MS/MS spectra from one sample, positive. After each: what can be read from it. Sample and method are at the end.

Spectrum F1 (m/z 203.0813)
m=157.0757 i=100 = C10H9N2+ loss of CH2O2, m=130.0646 i=72 = C9H8N+ loss of C2H3NO2, m=203.0816 i=31 = C11H11N2O2+ precursor, m=185.0711 i=6, m=171.0553 i=3
What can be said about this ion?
Composition C11H11N2O2+; not identified further. tR 6.6 min.

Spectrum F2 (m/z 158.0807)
m=158.0805 i=100 = C7H12NO3+ precursor, m=98.0594 i=58 = C5H8NO+ loss of C2H4O2, m=70.0646 i=47 = C4H8N+ loss of C3H4O3, m=112.0751 i=43 = C6H10NO+ loss of CH2O2, m=56.0491 i=41 = C3H6N+ loss of C4H6O3, m=112.1114 i=31, m=84.0438 i=28 = C4H6NO+ loss of C3H6O2, m=84.0802 i=27 = C5H10N+ loss of C2H2O3, m=68.0490 i=22 = C4H6N+ loss of C3H6O3, m=81.0329 i=20 = C5H5O+ loss of C2H7NO2, m=143.0718 i=20, m=58.0647 i=20 = C3H8N+ loss of C4H4O3, m=102.0543 i=20 = C4H8NO2+ loss of C3H4O, m=130.0643 i=19, m=69.0693 i=19 = C5H9+ loss of C2H3NO3, m=129.9847 i=19, m=56.9644 i=16, m=84.9589 i=16, m=140.0699 i=16 = C7H10NO2+ loss of H2O, m=144.0000 i=13, m=86.0593 i=13 = C4H8NO+ loss of C3H4O2, m=55.0540 i=13 = C4H7+ loss of C3H5NO3
Which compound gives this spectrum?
Likely formula C7H11NO3 ([M+H]+, ion C7H12NO3+). tR 5.5 min.

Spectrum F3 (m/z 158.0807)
m=158.0804 i=100 = C7H12NO3+ precursor, m=98.0593 i=44 = C5H8NO+ loss of C2H4O2, m=70.0647 i=43 = C4H8N+ loss of C3H4O3, m=112.0751 i=42 = C6H10NO+ loss of CH2O2, m=56.0491 i=32 = C3H6N+ loss of C4H6O3, m=143.0720 i=30, m=84.0439 i=25 = C4H6NO+ loss of C3H6O2, m=102.0542 i=25 = C4H8NO2+ loss of C3H4O, m=84.0802 i=23 = C5H10N+ loss of C2H2O3, m=81.0329 i=17 = C5H5O+ loss of C2H7NO2, m=130.0644 i=16, m=68.0490 i=16 = C4H6N+ loss of C3H6O3, m=57.0696 i=16 = C4H9+ loss of C3H3NO3, m=55.0539 i=16 = C4H7+ loss of C3H5NO3, m=112.1114 i=15, m=58.0648 i=14 = C3H8N+ loss of C4H4O3, m=129.9850 i=14, m=69.0696 i=14 = C5H9+ loss of C2H3NO3, m=84.9591 i=14, m=100.0749 i=13 = C5H10NO+ loss of C2H2O2, m=83.0488 i=13 = C5H7O+ loss of C2H5NO2, m=140.0702 i=12 = C7H10NO2+ loss of H2O
What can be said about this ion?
Composition C7H12NO3+; not identified further. tR 6.2 min.
Ranked candidates for C7H13NO4 [M+H-H2O]+: 15% Calistegin B2, OC1C2CCC(O)(N2)C(O)C1O; 85% something else

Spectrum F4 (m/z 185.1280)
m=126.0907 i=100 = C7H12NO+ loss of C2H5NO, m=98.0595 i=33 = C5H8NO+ loss of C4H9NO, m=125.1067 i=11 = C7H13N2+ loss of C2H4O2, m=100.0751 i=6 = C5H10NO+ loss of C4H7NO, m=143.1173 i=6 = C7H15N2O+ loss of C2H2O, m=185.1280 i=3 = C9H17N2O2+ precursor
Annotation?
Composition C9H17N2O2+; not identified further. Likely class: Pyrrolidines. tR 6.3 min.

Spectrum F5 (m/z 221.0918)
m=158.0593 i=100 = C10H8NO+ loss of CH5NO2, m=175.0859 i=88 = C10H11N2O+ loss of CH2O2, m=130.0644 i=58 = C9H8N+ loss of C2H5NO3, m=132.0437 i=49 = C8H6NO+ loss of C3H7NO2, m=157.0754 i=30 = C10H9N2+ loss of CH2O2 + H2O, m=221.0913 i=6 = C11H13N2O3+ precursor, m=94.0645 i=5 = C6H8N+ loss of C5H5NO3, m=176.0695 i=4, m=81.0692 i=4, m=67.0539 i=3, m=204.0643 i=3
What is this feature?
Likely formula C11H12N2O3 ([M+H]+, ion C11H13N2O3+). Likely class: Indoles and derivatives. tR 6.6 min.
Ranked candidates for C11H12N2O3 [M+H]+: 37% Oxindolylalanine, NC(CC1C(=O)Nc2ccccc21)C(=O)O; 4% O=C(O)C1CC2c3ccccc3NOC2N1; 4% 2-(3-amino-2-oxo-3,4-dihydro-1H-quinolin-4-yl)acetic acid, NC1C(=O)Nc2ccccc2C1CC(=O)O; 3% O=C(O)C1CC2(O)c3ccccc3NC2N1; 52% something else

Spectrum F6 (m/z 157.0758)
m=130.0646 i=100 = C9H8N+ loss of HCN, m=157.0756 i=89 = C10H9N2+ precursor, m=140.0489 i=6 = C10H6N+ loss of NH3
What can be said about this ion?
Composition C10H9N2+; not identified further. tR 6.6 min.

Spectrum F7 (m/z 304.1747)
m=85.0278 i=100 = C4H5O2+, m=125.0590 i=54 = C7H9O2+ loss of C7H17NO4, m=143.0695 i=37 = C7H11O3+ loss of C7H15NO3, m=304.1747 i=37 = C14H26NO6+ precursor, m=60.0804 i=26 = C3H10N+, m=227.0907 i=16 = C11H15O5+ loss of C3H11NO, m=69.0693 i=13 = C5H9+, m=115.0746 i=13 = C6H11O2+ loss of C8H15NO4, m=97.0641 i=13 = C6H9O+, m=245.1009 i=9 = C11H17O6+ loss of C3H9N, m=161.0803 i=8 = C7H13O4+ loss of C7H13NO2, m=144.1013 i=7 = C7H14NO2+ loss of C7H12O4, m=245.1274 i=5, m=57.0331 i=4, m=81.0691 i=3, m=73.0641 i=3
What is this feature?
Lipid: CAR 7:1;O2 (C14H25NO6, [M+H]+). tR 6.2 min.

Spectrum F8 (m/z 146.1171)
m=55.0539 i=100 = C4H7+ loss of C3H9NO2, m=83.0850 i=79 = C6H11+ loss of CH5NO2, m=100.1114 i=78 = C6H14N+ loss of CH2O2, m=118.0644 i=25, m=100.0751 i=22 = C5H10NO+ loss of C2H6O, m=82.0646 i=20 = C5H8N+ loss of C2H8O2, m=91.0536 i=17, m=57.0695 i=12 = C4H9+ loss of C3H7NO2, m=56.0492 i=12 = C3H6N+ loss of C4H10O2, m=88.0210 i=10, m=128.0487 i=10, m=81.0330 i=10, m=86.0595 i=9 = C4H8NO+ loss of C3H8O, m=100.0468 i=9, m=70.0647 i=9 = C4H8N+ loss of C3H8O2, m=83.0486 i=9 = C5H7O+ loss of C2H9NO, m=128.0699 i=9, m=110.0594 i=8, m=58.9946 i=8, m=100.0211 i=7, m=102.0544 i=6 = C4H8NO2+ loss of C3H8, m=117.0566 i=6
What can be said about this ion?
Composition C7H16NO2+; not identified further. tR 6.0 min.

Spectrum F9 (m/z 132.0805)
m=132.0801 i=100 = C9H10N+ precursor, m=117.0567 i=87 = C8H7N+•, m=115.0536 i=24 = C9H7+ loss of NH3, m=105.0693 i=14 = C8H9+ loss of HCN, m=130.0646 i=9, m=95.0486 i=4, m=104.0489 i=4 = C7H6N+ loss of C2H4, m=91.0537 i=4 = C7H7+ loss of C2H3N, m=79.0538 i=3, m=86.0959 i=3, m=93.0568 i=3
What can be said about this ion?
Composition C9H10N+; not identified further. May be an in-source fragment. tR 6.6 min.

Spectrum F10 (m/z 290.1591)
m=85.0277 i=100 = C4H5O2+, m=101.0225 i=38 = C4H5O3+ loss of C9H19NO3, m=129.0538 i=29 = C6H9O3+ loss of C7H15NO3, m=290.1591 i=25 = C13H24NO6+ precursor, m=60.0803 i=17 = C3H10N+, m=185.0434 i=8, m=144.1009 i=6 = C7H14NO2+ loss of C6H10O4, m=231.0854 i=6 = C10H15O6+ loss of C3H9N, m=57.0330 i=4 = C3H5O+, m=147.0643 i=4, m=73.0278 i=3
Identity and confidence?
Lipid: CAR 6:1;O2 (C13H23NO6, [M+H]+). tR 6.1 min.

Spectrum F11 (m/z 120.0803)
m=103.0535 i=100 = C8H7+ loss of NH3, m=120.0801 i=90 = C8H10N+ precursor, m=55.9340 i=35, m=95.0485 i=25, m=91.0536 i=23 = C7H7+ loss of CH3N, m=93.0692 i=14 = C7H9+ loss of HCN, m=106.0035 i=13, m=87.9929 i=10, m=77.0381 i=10 = C6H5+ loss of C2H5N, m=65.0381 i=10 = C5H5+ loss of C3H5N, m=72.9366 i=9, m=105.0441 i=9, m=92.0489 i=7 = C6H6N+ loss of C2H4, m=90.9470 i=5, m=56.0491 i=5 = C3H6N+ loss of C5H4, m=74.0596 i=4, m=69.9825 i=4, m=92.0570 i=4, m=92.0250 i=3, m=110.0593 i=3, m=56.9418 i=3, m=80.0490 i=3
Which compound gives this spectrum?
Composition C8H10N+; not identified further. tR 6.4 min.

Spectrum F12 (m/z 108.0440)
m=80.0488 i=100 = C5H6N+ loss of CO, m=53.0382 i=69 = C4H5+ loss of C2HNO, m=108.0436 i=46 = C6H6NO+ precursor, m=57.9344 i=24, m=62.9991 i=14, m=93.0567 i=14, m=96.0436 i=12, m=91.0535 i=8, m=81.0440 i=8, m=96.0516 i=6, m=55.0175 i=6 = C3H3O+ loss of C3H3N, m=56.9645 i=5, m=92.0573 i=4, m=65.0382 i=4 = C5H5+ loss of HNCO, m=81.0329 i=3, m=51.0225 i=3
What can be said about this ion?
Composition C6H6NO+; not identified further. May be an in-source fragment. tR 5.7 min.

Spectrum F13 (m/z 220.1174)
m=90.0543 i=100 = C3H8NO2+ loss of C6H10O3, m=210.0606 i=30, m=124.0749 i=24 = C7H10NO+ loss of C2H8O4, m=72.0438 i=23 = C3H6NO+ loss of C6H12O4, m=98.0230 i=23 = C4H4NO2+ loss of C5H14O3, m=202.1068 i=17 = C9H16NO4+ loss of H2O, m=184.0961 i=16 = C9H14NO3+ loss of 2 H2O, m=116.0336 i=15 = C4H6NO3+ loss of C5H12O2, m=85.0641 i=14 = C5H9O+ loss of C4H9NO4, m=134.0593 i=14, m=57.0695 i=13 = C4H9+ loss of C5H9NO5, m=95.0485 i=10 = C6H7O+ loss of C3H11NO4, m=142.0856 i=10 = C7H12NO2+ loss of C2H6O3, m=59.0487 i=10 = C3H7O+ loss of C6H11NO4, m=103.0746 i=9 = C5H11O2+ loss of C4H7NO3, m=70.0282 i=9 = C3H4NO+ loss of C6H14O4, m=67.0537 i=9 = C5H7+ loss of C4H11NO5, m=69.0693 i=8 = C5H9+ loss of C4H9NO5, m=220.1170 i=7 = C9H18NO5+ precursor, m=73.0278 i=5 = C3H5O2+ loss of C6H13NO3, m=192.0502 i=4, m=113.0591 i=4 = C6H9O2+ loss of C3H9NO3
What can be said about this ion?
Putatively pantothenic acid (C9H17NO5, [M+H]+): C(=O)(O)CCNC(=O)C(O)C(C)(C)CO. (Organooxygen compounds). tR 5.9 min.

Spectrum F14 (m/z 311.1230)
m=136.0750 i=100 = C8H10NO+ tyrosine immonium, m=165.0540 i=87 = C9H9O3+ loss of C5H10N2O3, m=84.0438 i=53 = C4H6NO+, m=123.0434 i=36 = C7H7O2+ loss of C7H12N2O4, m=182.0805 i=35 = C9H12NO3+ loss of C5H7NO3, m=147.0433 i=21 = C9H7O2+ loss of C5H12N2O4, m=119.0485 i=20 = C8H7O+ loss of C6H12N2O5, m=130.0491 i=15 = C5H8NO3+ loss of C9H11NO3, m=202.0855 i=14 = C12H12NO2+ loss of C2H7NO4, m=248.0910 i=8 = C13H14NO4+ loss of CH5NO2, m=294.0966 i=8, m=91.0537 i=4 = C7H7+ benzyl/tropylium
Identity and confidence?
[M+H]+, C14H18N2O6, NC(CCC(=O)NC(Cc1ccc(O)cc1)C(=O)O)C(=O)O, Glutamyltyrosine [level 2]. Belongs to Organic acids and derivatives / Carboxylic acids and derivatives. tR 5.6 min.

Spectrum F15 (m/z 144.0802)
m=144.0802 i=100 = C10H10N+ precursor, m=117.0694 i=22 = C9H9+ loss of HCN, m=115.0537 i=12 = C9H7+ loss of CH3N, m=91.0537 i=6 = C7H7+ loss of C3H3N, m=117.0570 i=5 = C8H7N+•, m=116.0489 i=3 = C8H6N+ loss of C2H4, m=98.0596 i=2, m=103.0537 i=2 = C8H7+ loss of C2H3N, m=128.0490 i=2 = C9H6N+ loss of CH4, m=127.0538 i=2 = C10H7+ loss of NH3, m=98.0959 i=1, m=95.0487 i=1, m=116.0614 i=1, m=89.0381 i=1 = C7H5+ loss of C3H5N, m=70.0647 i=1, m=142.0648 i=1, m=128.0614 i=1, m=118.0643 i=1, m=88.0389 i=1, m=56.0492 i=1, m=134.0596 i=1
Annotation?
Composition C10H10N+; not identified further. May be an in-source fragment. tR 6.6 min.

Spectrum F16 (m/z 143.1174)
m=126.0906 i=100 = C7H12NO+ loss of NH3, m=98.0594 i=81 = C5H8NO+ loss of C2H7N, m=69.0330 i=23 = C4H5O+ loss of C3H10N2, m=70.0646 i=17 = C4H8N+ loss of C3H7NO, m=128.0614 i=8, m=55.0175 i=7 = C3H3O+ loss of C4H12N2, m=55.0539 i=5 = C4H7+ loss of C3H8N2O, m=125.0226 i=5, m=97.0277 i=5, m=56.9644 i=4
Identity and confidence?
Composition C7H15N2O+; not identified further. tR 6.3 min.

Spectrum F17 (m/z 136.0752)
m=91.0536 i=100 = C7H7+ loss of CH3NO, m=136.0748 i=32 = C8H10NO+ precursor, m=85.9625 i=26, m=84.9591 i=24, m=56.9644 i=22, m=80.0489 i=21 = C5H6N+ loss of C3H4O, m=71.9514 i=13, m=109.0099 i=12, m=119.0345 i=12, m=59.9401 i=10, m=108.0438 i=10 = C6H6NO+ loss of C2H4, m=118.0646 i=8 = C8H8N+ loss of H2O, m=108.0801 i=8 = C7H10N+ loss of CO, m=79.0537 i=6 = C6H7+ loss of C2H3NO, m=119.0487 i=6 = C8H7O+ loss of NH3, m=93.0565 i=6, m=65.0382 i=6 = C5H5+ loss of C3H5NO, m=94.0651 i=6 = C6H8N+ loss of C2H2O, m=107.0487 i=5 = C7H7O+ loss of CH3N, m=103.9732 i=5, m=95.0487 i=5 = C6H7O+ loss of C2H3N, m=55.9342 i=5
What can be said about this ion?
Composition C8H10NO+; not identified further. tR 5.6 min.

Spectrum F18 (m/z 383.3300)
m=383.3299 i=100 = C27H43O+ precursor, m=81.0692 i=34 = C6H9+, m=95.0847 i=11 = C7H11+, m=57.0695 i=10 = C4H9+, m=107.0483 i=7 = C7H7O+, m=71.0849 i=7 = C5H11+, m=135.1158 i=6 = C10H15+, m=327.0777 i=6, m=175.1109 i=6 = C12H15O+, m=109.1006 i=6 = C8H13+, m=107.0848 i=6 = C8H11+, m=218.9688 i=6, m=157.1003 i=5 = C12H13+, m=69.0695 i=5 = C5H9+, m=247.2402 i=5 = C18H31+ loss of C9H12O, m=97.1008 i=5 = C7H13+, m=83.0850 i=4 = C6H11+, m=67.0538 i=4 = C5H7+, m=365.3181 i=4 = C27H41+ loss of H2O, m=55.0539 i=3 = C4H7+, m=93.0692 i=3 = C7H9+, m=163.1474 i=3 = C12H19+
What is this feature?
Composition C27H43O+; not identified further. tR 5.9 min.

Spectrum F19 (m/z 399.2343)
m=399.2340 i=100 = C17H31N6O5+ precursor, m=158.0916 i=59 = C6H12N3O2+, m=197.1276 i=50 = C10H17N2O2+, m=175.1180 i=33 = C6H15N4O2+, m=116.0698 i=28 = C5H10NO2+, m=86.0958 i=26 = C5H12N+, m=70.0646 i=24 = C4H8N+, m=129.0651 i=10 = C5H9N2O2+, m=112.0864 i=10 = C5H10N3+, m=115.0857 i=9 = C5H11N2O+, m=161.0286 i=9, m=57.0696 i=9, m=60.0552 i=8, m=84.0439 i=7 = C4H6NO+, m=311.2068 i=5 = C15H27N4O3+ loss of C2H4N2O2, m=95.0845 i=5, m=81.0697 i=5, m=177.9478 i=4, m=135.9928 i=4
Identity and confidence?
Neutral formula C17H30N6O5 ([M+H]+); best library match Pyroglutamylisoleucylarginine, SMILES CCC(C)C(NC(=O)C1CCC(=O)N1)C(=O)NC(CCCN=C(N)N)C(=O)O. A positional isomer or stereoisomer could give the same spectrum. tR 6.2 min.

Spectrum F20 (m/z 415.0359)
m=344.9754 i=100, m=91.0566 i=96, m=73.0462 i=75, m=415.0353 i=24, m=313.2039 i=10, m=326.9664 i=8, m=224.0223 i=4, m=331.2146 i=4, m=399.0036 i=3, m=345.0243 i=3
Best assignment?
Not annotated. tR 6.4 min.

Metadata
Source: Homo sapiens
Acquired on: Orbitrap Fusion Lumos
Extract: cold ethanol protein precipitation
Method: C18 HSS T3, positive mode
Material: plasma (NIST SRM 1950)
Study: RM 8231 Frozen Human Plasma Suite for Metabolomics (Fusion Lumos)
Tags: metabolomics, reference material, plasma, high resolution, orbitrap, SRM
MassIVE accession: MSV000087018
